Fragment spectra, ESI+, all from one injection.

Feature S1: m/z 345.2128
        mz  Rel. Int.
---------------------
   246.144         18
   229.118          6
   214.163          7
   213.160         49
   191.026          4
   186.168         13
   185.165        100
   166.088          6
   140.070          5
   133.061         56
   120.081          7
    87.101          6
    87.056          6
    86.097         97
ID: C15H29N4O5+; most likely C15H28N4O5 as [M+H]+. No structure assigned. Estimated probability 0.96. Eluted at 33 s.
Possible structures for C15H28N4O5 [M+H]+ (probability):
Val-Leu-Asn, CC(C)CC(NC(=O)C(N)C(C)C)C(=O)NC(CC(N)=O)C(=O)O, p=0.21
Val-Ile-Asn, CCC(C)C(NC(=O)C(N)C(C)C)C(=O)NC(CC(N)=O)C(=O)O, p=0.08
something else, p=0.71
Assigned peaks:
246.144: C10H20N3O4+ (C5H9NO lost)
229.118: C10H17N2O4+
213.160: C11H21N2O2+
185.165: C10H21N2O+
140.070: C7H10NO2+
133.061: C4H9N2O3+
120.081: C8H10N+
87.056: C3H7N2O+
86.097: C5H12N+

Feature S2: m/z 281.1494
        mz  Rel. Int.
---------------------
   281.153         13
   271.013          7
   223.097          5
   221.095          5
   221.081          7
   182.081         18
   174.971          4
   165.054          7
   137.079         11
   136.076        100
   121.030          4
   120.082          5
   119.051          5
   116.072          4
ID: C14H21N2O4+; most likely C14H20N2O4 as [M+H]+. No structure assigned. Class: Carboxylic acids and derivatives. Estimated probability 0.97. Eluted at 42 s.
Assigned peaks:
223.097: C12H15O4+ (C2H6N2 lost)
221.081: C12H13O4+ (C2H8N2 lost)
182.081: C9H12NO3+ (C5H9NO lost)
165.054: C9H9O3+
136.076: C8H10NO+

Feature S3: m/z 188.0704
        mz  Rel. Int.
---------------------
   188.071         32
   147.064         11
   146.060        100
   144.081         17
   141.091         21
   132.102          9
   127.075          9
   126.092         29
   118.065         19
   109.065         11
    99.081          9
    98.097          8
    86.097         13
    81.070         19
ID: Ion formula C11H10NO2+; adduct and structure open. Estimated probability 1.00. Eluted at 53 s.
Assigned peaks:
188.071: C11H10NO2+ precursor
146.060: C9H8NO+ (C2H2O lost)
144.081: C10H10N+ (CO2 lost)
118.065: C8H8N+ (C3H2O2 lost)

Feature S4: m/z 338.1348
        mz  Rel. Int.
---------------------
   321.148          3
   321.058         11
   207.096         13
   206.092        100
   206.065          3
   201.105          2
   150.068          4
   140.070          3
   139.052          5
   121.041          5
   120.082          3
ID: No annotation. Eluted at 53 s.

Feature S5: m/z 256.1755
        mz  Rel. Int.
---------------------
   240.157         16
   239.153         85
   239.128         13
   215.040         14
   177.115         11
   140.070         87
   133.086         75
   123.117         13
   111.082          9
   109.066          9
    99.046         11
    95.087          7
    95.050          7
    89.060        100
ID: Ion formula C10H26NO6+; adduct and structure open. This ion alone may not settle the call. Estimated probability 0.92. Eluted at 55 s.
Assigned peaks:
133.086: C6H13O3+
123.117: C9H15+
89.060: C4H9O2+

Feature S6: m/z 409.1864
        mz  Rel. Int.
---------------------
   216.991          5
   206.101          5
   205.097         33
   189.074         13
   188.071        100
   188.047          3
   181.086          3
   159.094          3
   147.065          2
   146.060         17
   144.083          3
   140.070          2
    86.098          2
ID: Ion formula C22H25N4O4+; adduct and structure open. Estimated probability 0.99. Eluted at 65 s.
Possible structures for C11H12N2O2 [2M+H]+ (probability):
Tryptophan, NC(Cc1c[nH]c2ccccc12)C(=O)O, p=0.30
something else, p=0.70
Assigned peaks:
205.097: C11H13N2O2+
188.071: C11H10NO2+
146.060: C9H8NO+

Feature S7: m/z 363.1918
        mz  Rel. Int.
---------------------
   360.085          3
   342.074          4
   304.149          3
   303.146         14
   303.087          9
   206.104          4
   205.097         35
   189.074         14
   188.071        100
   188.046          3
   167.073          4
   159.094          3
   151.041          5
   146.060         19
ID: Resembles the [M+H]+ spectrum of Trp-C7:0 (CCCCCCC(=O)NC(Cc1c[nH]c2ccccc12)C(=O)O, m/z 317.1860); the precursor differs by +CH2O2. Formula C19H26N2O5, [M+H]+. The scaffold is a hypothesis. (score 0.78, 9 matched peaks). Eluted at 67 s.
Assigned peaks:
205.097: C11H13N2O2+
188.071: C11H10NO2+
146.060: C9H8NO+

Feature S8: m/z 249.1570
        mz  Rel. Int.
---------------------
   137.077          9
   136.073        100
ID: Ion formula C12H22N2NaO2+; adduct and structure open. Estimated probability 0.99. Eluted at 67 s.
Assigned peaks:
136.073: C6H11NNaO+

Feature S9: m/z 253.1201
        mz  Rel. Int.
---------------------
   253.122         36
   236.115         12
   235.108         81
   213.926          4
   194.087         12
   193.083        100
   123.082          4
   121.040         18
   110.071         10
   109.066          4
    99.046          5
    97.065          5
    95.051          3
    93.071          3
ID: Not annotated. Eluted at 77 s.

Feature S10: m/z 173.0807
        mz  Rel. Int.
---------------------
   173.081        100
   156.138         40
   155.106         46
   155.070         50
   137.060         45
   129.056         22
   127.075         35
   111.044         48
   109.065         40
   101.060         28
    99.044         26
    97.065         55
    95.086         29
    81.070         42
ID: Ion formula C8H13O4+; adduct and structure open. Estimated probability 0.98. Eluted at 81 s.
Assigned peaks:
173.081: C8H13O4+ precursor
155.070: C8H11O3+ (H2O lost)
137.060: C8H9O2+ (2 H2O lost)
127.075: C7H11O2+ (CH2O2 lost)
111.044: C6H7O2+ (C2H6O2 lost)
109.065: C7H9O+ (CH2O2 + H2O lost)
101.060: C5H9O2+ (C3H4O2 lost)
99.044: C5H7O2+ (C3H6O2 lost)
97.065: C6H9O+ (C2H4O3 lost)
95.086: C7H11+ (CH2O4 lost)
81.070: C6H9+ (C2H4O4 lost)

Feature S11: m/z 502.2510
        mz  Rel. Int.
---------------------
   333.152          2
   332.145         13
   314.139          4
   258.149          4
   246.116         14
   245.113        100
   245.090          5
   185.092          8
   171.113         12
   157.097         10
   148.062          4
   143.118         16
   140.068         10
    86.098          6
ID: C21H36N5O9+; most likely C21H35N5O9 as [M+H]+. No structure assigned. Estimated probability 0.99. Eluted at 84 s.
Assigned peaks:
332.145: C13H22N3O7+
258.149: C16H20NO2+
245.113: C10H17N2O5+
185.092: C8H13N2O3+
171.113: C8H15N2O2+
157.097: C7H13N2O2+
148.062: C6H6N5+
143.118: C7H15N2O+

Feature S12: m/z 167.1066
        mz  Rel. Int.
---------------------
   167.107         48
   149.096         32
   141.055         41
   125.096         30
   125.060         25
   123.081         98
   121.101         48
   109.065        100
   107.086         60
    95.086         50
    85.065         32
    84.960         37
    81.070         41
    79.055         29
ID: Level 4: C10H15O2+. Eluted at 89 s.
Assigned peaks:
167.107: C10H15O2+ precursor
149.096: C10H13O+ (H2O lost)
125.096: C8H13O+ (C2H2O lost)
125.060: C7H9O2+ (C3H6 lost)
123.081: C8H11O+ (C2H4O lost)
121.101: C9H13+ (CH2O2 lost)
109.065: C7H9O+ (C3H6O lost)
107.086: C8H11+ (C2H4O2 lost)
95.086: C7H11+ (C3H4O2 lost)
85.065: C5H9O+ (C5H6O lost)
81.070: C6H9+ (C4H6O2 lost)
79.055: C6H7+ (C4H8O2 lost)

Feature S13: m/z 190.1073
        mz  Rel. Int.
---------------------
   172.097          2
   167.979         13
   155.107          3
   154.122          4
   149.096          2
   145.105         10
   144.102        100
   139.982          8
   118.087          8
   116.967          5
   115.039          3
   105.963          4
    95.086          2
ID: Ion formula C8H16NO4+; adduct and structure open. Estimated probability 1.00. Eluted at 90 s.
Assigned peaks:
144.102: C7H14NO2+ (CH2O2 lost)
118.087: C5H12NO2+ (C3H4O2 lost)

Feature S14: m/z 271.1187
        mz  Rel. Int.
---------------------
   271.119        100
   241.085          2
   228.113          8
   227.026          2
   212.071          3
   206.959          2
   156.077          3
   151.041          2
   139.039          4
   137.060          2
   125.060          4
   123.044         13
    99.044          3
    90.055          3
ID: Ion C14H15N4O2+; neutral C14H14N4O2, RDBE 10; structure open. Eluted at 94 s.
Assigned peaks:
271.119: C14H15N4O2+ precursor
241.085: C13H11N3O2+•
228.113: C13H14N3O+ (HNCO lost)
212.071: C13H10NO2+ (CH5N3 lost)
156.077: C6H10N3O2+
137.060: C8H9O2+
125.060: C7H9O2+
123.044: C7H7O2+
99.044: C5H7O2+
90.055: C3H8NO2+

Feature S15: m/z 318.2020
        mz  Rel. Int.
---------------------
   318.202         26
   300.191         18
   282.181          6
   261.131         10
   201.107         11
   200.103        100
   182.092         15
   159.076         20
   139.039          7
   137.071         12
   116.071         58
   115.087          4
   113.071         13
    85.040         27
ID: Tentative composition C14H28N3O5+. Estimated probability 0.61. Eluted at 100 s.
Assigned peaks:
318.202: C14H28N3O5+ precursor
300.191: C14H26N3O4+ (H2O lost)
282.181: C14H24N3O3+ (2 H2O lost)
200.103: C8H14N3O3+
159.076: C6H11N2O3+
139.039: C7H7O3+
137.071: C7H9N2O+
116.071: C5H10NO2+
115.087: C5H11N2O+
113.071: C5H9N2O+
85.040: C3H5N2O+

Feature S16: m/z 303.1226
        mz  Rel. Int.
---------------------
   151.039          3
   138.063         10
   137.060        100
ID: C17H19O5+; most likely C17H18O5 as [M+H]+. No structure assigned. Estimated probability 0.98. Eluted at 102 s.
Assigned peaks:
137.060: C8H9O2+

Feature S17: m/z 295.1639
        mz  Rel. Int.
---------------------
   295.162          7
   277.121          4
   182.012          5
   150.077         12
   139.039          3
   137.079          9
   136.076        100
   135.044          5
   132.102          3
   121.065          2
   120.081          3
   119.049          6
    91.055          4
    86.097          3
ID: Level 3: C15H22N2O4 | [M+H]+ | H-Tyr-Leu-OH or isomer | CC(C)CC(NC(=O)C(N)Cc1ccc(O)cc1)C(=O)O Alternative with the same formula: H-Tyr-Ile-OH (CCC(C)C(NC(=O)C(N)Cc1ccc(O)cc1)C(=O)O). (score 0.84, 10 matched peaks). Eluted at 102 s.
Assigned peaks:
295.162: C15H23N2O4+ precursor
136.076: C8H10NO+
132.102: C6H14NO2+
121.065: C8H9O+
119.049: C8H7O+
91.055: C7H7+
86.097: C5H12N+

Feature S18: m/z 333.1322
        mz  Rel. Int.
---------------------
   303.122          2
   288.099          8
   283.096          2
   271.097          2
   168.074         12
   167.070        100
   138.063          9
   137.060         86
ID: Level 3: related to the [M+H]+ ion of Epiafzelechin Trimethyl Ether, COc1ccc(C2Oc3cc(OC)cc(OC)c3CC2O)cc1, with +O (+15.9949 Da). Likely C18H20O6, observed as [M+H]+. The scaffold is a hypothesis. Eluted at 110 s.
Assigned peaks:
167.070: C9H11O3+
137.060: C8H9O2+

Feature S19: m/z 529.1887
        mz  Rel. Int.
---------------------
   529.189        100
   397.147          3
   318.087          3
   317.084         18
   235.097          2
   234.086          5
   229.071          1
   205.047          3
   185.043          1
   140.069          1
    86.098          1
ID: C22H34NaO13+; most likely C22H34O13 as [M+Na]+. No structure assigned. Estimated probability 0.95. Eluted at 113 s.
Assigned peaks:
529.189: C22H34NaO13+ precursor
397.147: C17H26NaO9+
317.084: C11H18NaO9+
235.097: C13H15O4+
234.086: C11H15NaO4+•
229.071: C10H13O6+
205.047: C9H10NaO4+

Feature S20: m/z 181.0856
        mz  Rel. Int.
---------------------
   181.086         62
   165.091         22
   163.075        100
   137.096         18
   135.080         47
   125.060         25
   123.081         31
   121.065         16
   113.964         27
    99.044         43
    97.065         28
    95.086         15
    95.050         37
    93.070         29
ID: Ion formula C10H13O3+; adduct and structure open. Estimated probability 0.99. Eluted at 115 s.
Assigned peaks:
181.086: C10H13O3+ precursor
163.075: C10H11O2+ (H2O lost)
137.096: C9H13O+ (CO2 lost)
135.080: C9H11O+ (CH2O2 lost)
125.060: C7H9O2+ (C3H4O lost)
123.081: C8H11O+ (C2H2O2 lost)
121.065: C8H9O+ (C2H4O2 lost)
99.044: C5H7O2+ (C5H6O lost)
97.065: C6H9O+ (C4H4O2 lost)
95.086: C7H11+ (C3H2O3 lost)
95.050: C6H7O+ (C4H6O2 lost)
93.070: C7H9+ (C3H4O3 lost)

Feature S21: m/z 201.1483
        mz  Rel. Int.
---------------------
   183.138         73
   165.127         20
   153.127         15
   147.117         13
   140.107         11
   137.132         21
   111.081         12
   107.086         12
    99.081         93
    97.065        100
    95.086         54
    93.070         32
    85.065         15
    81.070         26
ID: C11H21O3+; most likely C11H20O3 as [M+H]+. No structure assigned. Estimated probability 0.99. Eluted at 116 s.
Assigned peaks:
183.138: C11H19O2+ (H2O lost)
165.127: C11H17O+ (2 H2O lost)
153.127: C10H17O+ (CH4O2 lost)
147.117: C11H15+ (3 H2O lost)
137.132: C10H17+ (CH2O2 + H2O lost)
111.081: C7H11O+ (C4H10O2 lost)
107.086: C8H11+ (C3H10O3 lost)
99.081: C6H11O+
97.065: C6H9O+
95.086: C7H11+
93.070: C7H9+
85.065: C5H9O+
81.070: C6H9+

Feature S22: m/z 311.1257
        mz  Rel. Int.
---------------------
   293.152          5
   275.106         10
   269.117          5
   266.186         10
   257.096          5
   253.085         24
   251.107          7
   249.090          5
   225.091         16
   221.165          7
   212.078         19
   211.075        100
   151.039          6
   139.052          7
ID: Unassigned. Eluted at 117 s.

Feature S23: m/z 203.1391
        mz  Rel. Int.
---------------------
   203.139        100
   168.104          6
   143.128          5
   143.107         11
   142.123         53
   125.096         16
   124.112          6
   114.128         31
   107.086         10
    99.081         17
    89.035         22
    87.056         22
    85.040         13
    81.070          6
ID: Ion formula C9H19N2O3+; adduct and structure open. Estimated probability 0.99. Eluted at 119 s.
Assigned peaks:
203.139: C9H19N2O3+ precursor
143.107: C8H15O2+ (CH4N2O lost)
142.123: C8H16NO+ (CH3NO2 lost)
125.096: C8H13O+ (CH6N2O2 lost)
124.112: C8H14N+ (CH5NO3 lost)
114.128: C7H16N+ (C2H3NO3 lost)
107.086: C8H11+ (CH8N2O3 lost)
99.081: C6H11O+
89.035: C2H5N2O2+
87.056: C3H7N2O+
85.040: C3H5N2O+
81.070: C6H9+

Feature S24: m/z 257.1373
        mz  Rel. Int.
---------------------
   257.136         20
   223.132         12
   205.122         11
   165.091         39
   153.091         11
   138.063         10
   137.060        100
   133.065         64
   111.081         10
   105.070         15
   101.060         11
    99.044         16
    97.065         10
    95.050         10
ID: C13H21O5+; most likely C13H20O5 as [M+H]+. No structure assigned. Estimated probability 0.99. Eluted at 120 s.
Possible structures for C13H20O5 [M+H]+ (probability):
2-[4-(3-Hydroxypropyl)-2-methoxyphenoxy]-1,3-propanediol, COc1cc(CCCO)ccc1OC(CO)CO, p=0.18
something else, p=0.82
Assigned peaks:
257.136: C13H21O5+ precursor
165.091: C10H13O2+ (C3H8O3 lost)
153.091: C9H13O2+
137.060: C8H9O2+
133.065: C9H9O+
111.081: C7H11O+
105.070: C8H9+
101.060: C5H9O2+
99.044: C5H7O2+
97.065: C6H9O+
95.050: C6H7O+

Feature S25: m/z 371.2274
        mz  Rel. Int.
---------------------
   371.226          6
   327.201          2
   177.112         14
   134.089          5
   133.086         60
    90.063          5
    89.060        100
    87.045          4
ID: Ion formula C16H35O9+; adduct and structure open. Estimated probability 0.99. Eluted at 120 s.
Assigned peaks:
371.226: C16H35O9+ precursor
177.112: C8H17O4+
133.086: C6H13O3+
89.060: C4H9O2+

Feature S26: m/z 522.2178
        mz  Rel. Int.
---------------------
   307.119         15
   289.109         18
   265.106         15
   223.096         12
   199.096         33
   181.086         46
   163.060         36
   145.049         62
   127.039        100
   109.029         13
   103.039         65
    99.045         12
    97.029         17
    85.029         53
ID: C22H36NO13+; most likely C22H32O13 as [M+NH4]+. No structure assigned. Estimated probability 0.99. Eluted at 122 s.
Assigned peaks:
265.106: C14H17O5+
223.096: C12H15O4+
199.096: C10H15O4+
181.086: C10H13O3+
163.060: C6H11O5+
145.049: C6H9O4+
127.039: C6H7O3+
109.029: C6H5O2+
103.039: C4H7O3+
99.045: C5H7O2+
97.029: C5H5O2+
85.029: C4H5O2+

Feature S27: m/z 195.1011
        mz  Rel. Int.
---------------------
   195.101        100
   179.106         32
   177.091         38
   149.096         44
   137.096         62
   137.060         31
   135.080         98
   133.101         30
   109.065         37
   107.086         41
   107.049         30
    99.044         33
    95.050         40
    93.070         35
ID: Ion formula C11H15O3+; adduct and structure open. Estimated probability 1.00. Eluted at 124 s.
Assigned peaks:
195.101: C11H15O3+ precursor
177.091: C11H13O2+ (H2O lost)
149.096: C10H13O+ (CH2O2 lost)
137.096: C9H13O+ (C2H2O2 lost)
137.060: C8H9O2+ (C3H6O lost)
135.080: C9H11O+ (C2H4O2 lost)
133.101: C10H13+ (CH2O3 lost)
109.065: C7H9O+ (C4H6O2 lost)
107.086: C8H11+ (C3H4O3 lost)
107.049: C7H7O+ (C4H8O2 lost)
99.044: C5H7O2+ (C6H8O lost)
95.050: C6H7O+
93.070: C7H9+

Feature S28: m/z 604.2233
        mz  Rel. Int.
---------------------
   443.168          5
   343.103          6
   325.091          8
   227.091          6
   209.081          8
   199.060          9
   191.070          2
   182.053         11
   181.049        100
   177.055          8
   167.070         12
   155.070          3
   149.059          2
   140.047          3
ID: C26H38NO15+; most likely C26H34O15 as [M+NH4]+. No structure assigned. Estimated probability 1.00. Eluted at 124 s.
Possible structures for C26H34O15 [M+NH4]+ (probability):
COc1cc(C(=O)OCC2OC(OC(CO)C(O)c3cc(OC)c(O)c(OC)c3)C(O)C(O)C2O)cc(OC)c1O, p=0.45
COc1cc(C(=O)OCC2OC(Oc3c(OC)cc(C(O)C(O)CO)cc3OC)C(O)C(O)C2O)cc(OC)c1O (in silico), p=0.10
something else, p=0.45
Assigned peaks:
343.103: C15H19O9+
325.091: C15H17O8+
227.091: C11H15O5+
209.081: C11H13O4+
199.060: C9H11O5+
181.049: C9H9O4+
177.055: C10H9O3+
167.070: C9H11O3+

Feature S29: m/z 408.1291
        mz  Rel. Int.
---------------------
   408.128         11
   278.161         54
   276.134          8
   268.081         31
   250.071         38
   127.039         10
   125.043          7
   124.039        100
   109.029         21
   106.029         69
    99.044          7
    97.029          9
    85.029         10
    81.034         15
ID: C19H22NO9+; most likely C19H21NO9 as [M+H]+. No structure assigned. Estimated probability 0.96. Eluted at 125 s.
Possible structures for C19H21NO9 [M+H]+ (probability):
COc1cc(O)ccc1OC1OC(COC(=O)c2cccnc2)C(O)C(O)C1O (in silico), p=0.07
COc1cc(OC2OC(COC(=O)c3cccnc3)C(O)C(O)C2O)ccc1O (in silico), p=0.03
something else, p=0.90
Assigned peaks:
408.128: C19H22NO9+ precursor
268.081: C12H14NO6+
250.071: C12H12NO5+
127.039: C6H7O3+
124.039: C6H6NO2+
109.029: C6H5O2+
106.029: C6H4NO+
99.044: C5H7O2+
97.029: C5H5O2+
85.029: C4H5O2+
81.034: C5H5O+

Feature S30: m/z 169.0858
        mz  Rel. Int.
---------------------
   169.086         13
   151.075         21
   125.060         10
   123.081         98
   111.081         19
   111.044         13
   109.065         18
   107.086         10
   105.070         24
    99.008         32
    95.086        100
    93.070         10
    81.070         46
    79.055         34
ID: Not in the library, but it fragments like Terrein (CCCC1CC(=O)C(=O)C1=O) offset by +14.0157 = +CH2. Ion C9H13O3+, neutral C9H12O3. Treat the relationship as a lead only. Eluted at 126 s.
Assigned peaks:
169.086: C9H13O3+ precursor
151.075: C9H11O2+ (H2O lost)
125.060: C7H9O2+ (C2H4O lost)
123.081: C8H11O+ (CH2O2 lost)
111.081: C7H11O+ (C2H2O2 lost)
111.044: C6H7O2+ (C3H6O lost)
109.065: C7H9O+ (C2H4O2 lost)
107.086: C8H11+ (CH2O3 lost)
105.070: C8H9+ (CH2O2 + H2O lost)
99.008: C4H3O3+ (C5H10 lost)
95.086: C7H11+ (C2H2O3 lost)
93.070: C7H9+ (C2H4O3 lost)
81.070: C6H9+ (C3H4O3 lost)
79.055: C6H7+ (C3H6O3 lost)

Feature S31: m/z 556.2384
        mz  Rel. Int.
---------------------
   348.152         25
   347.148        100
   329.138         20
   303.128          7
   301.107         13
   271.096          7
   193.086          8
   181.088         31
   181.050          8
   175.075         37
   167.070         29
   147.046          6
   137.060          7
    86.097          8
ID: Ion formula C26H38NO12+; adduct and structure open. Estimated probability 1.00. Eluted at 127 s.
Assigned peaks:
347.148: C19H23O6+
329.138: C19H21O5+
303.128: C10H23O10+
301.107: C17H17O5+
271.096: C16H15O4+
193.086: C11H13O3+
181.088: C13H11N+•
181.050: C9H9O4+
175.075: C11H11O2+
167.070: C9H11O3+
137.060: C8H9O2+

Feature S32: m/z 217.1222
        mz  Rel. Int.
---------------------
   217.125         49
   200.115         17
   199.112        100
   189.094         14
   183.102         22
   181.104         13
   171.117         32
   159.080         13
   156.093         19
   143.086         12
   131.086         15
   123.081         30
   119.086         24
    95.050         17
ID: Ion formula C14H17O2+; adduct and structure open. Estimated probability 0.99. Eluted at 128 s.
Assigned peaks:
199.112: C14H15O+ (H2O lost)
171.117: C13H15+ (CH2O2 lost)
159.080: C11H11O+ (C3H6O lost)
156.093: C12H12+•
143.086: C11H11+ (C3H6O2 lost)
131.086: C10H11+ (C4H6O2 lost)
123.081: C8H11O+ (C6H6O lost)
119.086: C9H11+ (C5H6O2 lost)
95.050: C6H7O+

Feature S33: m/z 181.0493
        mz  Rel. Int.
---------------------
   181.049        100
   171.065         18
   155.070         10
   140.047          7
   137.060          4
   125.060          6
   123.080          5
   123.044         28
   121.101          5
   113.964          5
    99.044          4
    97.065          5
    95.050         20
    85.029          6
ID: Ion formula C9H9O4+; adduct and structure open. Possibly formed in the source. Estimated probability 1.00. Eluted at 142 s.
Assigned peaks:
181.049: C9H9O4+ precursor
140.047: C7H8O3+•
137.060: C8H9O2+ (CO2 lost)
125.060: C7H9O2+ (C2O2 lost)
123.044: C7H7O2+ (C2H2O2 lost)
99.044: C5H7O2+ (C4H2O2 lost)
97.065: C6H9O+ (C3O3 lost)
95.050: C6H7O+ (C3H2O3 lost)
85.029: C4H5O2+ (C5H4O2 lost)

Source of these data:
Organism: Homo sapiens
Acquired on: Q Exactive
Preparation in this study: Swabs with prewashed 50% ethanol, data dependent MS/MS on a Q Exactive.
Material: skin or object surface swab
Extract: 50% ethanol swab
Project: MS Group 4 Person 4.1 through 4.4
Accession: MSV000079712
